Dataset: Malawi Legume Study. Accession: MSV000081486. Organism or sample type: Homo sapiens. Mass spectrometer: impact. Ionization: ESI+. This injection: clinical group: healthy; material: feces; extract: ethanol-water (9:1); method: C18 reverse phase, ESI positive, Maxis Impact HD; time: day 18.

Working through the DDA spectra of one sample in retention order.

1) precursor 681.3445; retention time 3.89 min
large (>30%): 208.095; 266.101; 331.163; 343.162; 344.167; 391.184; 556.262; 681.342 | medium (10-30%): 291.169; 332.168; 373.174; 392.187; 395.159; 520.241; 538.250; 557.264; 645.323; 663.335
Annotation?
Ion C31H48F2N8O5P+; neutral C31H47F2N8O5P, RDBE 12; structure open.
Annotated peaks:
- m/z 645.323 C31H44F2N8O3P+ (loss of 2 H2O)
- m/z 663.335 C31H46F2N8O4P+ (loss of H2O)
- m/z 681.342 C31H48F2N8O5P+ precursor

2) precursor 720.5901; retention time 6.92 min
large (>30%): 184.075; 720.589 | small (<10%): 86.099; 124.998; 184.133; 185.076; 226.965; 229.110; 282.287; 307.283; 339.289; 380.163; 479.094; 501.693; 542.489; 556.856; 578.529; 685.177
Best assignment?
[M+H]+ of PC O-32:0, C40H82NO7P (rule-based lipid annotation).

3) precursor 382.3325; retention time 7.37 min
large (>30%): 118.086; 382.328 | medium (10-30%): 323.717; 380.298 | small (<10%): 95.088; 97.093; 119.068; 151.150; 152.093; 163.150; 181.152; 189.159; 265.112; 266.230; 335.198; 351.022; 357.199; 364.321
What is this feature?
Composition C23H44NO3+; not identified further. Likely class: Carboxylic acids and derivatives. Confidence 0.97.
Annotated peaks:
- m/z 118.086 C5H12NO2+
- m/z 364.321 C23H42NO2+ (loss of H2O)
- m/z 382.328 C23H44NO3+ precursor

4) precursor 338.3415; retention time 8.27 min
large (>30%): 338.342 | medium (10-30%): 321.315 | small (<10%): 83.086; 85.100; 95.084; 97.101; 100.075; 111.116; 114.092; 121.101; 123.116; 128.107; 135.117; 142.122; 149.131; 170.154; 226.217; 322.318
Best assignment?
Lipid FA 22:1 amide (C22H43NO, [M+H]+); chains and positions are not fixed. Confidence 0.90.
Annotated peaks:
- m/z 83.086 C6H11+
- m/z 97.101 C7H13+
- m/z 100.075 C5H10NO+
- m/z 111.116 C8H15+
- m/z 121.101 C9H13+
- m/z 123.116 C9H15+
- m/z 128.107 C7H14NO+
- m/z 135.117 C10H15+
- m/z 142.122 C8H16NO+
- m/z 170.154 C10H20NO+
- m/z 226.217 C14H28NO+
- m/z 321.315 C22H41O+ (loss of NH3)
- m/z 338.342 C22H44NO+ precursor
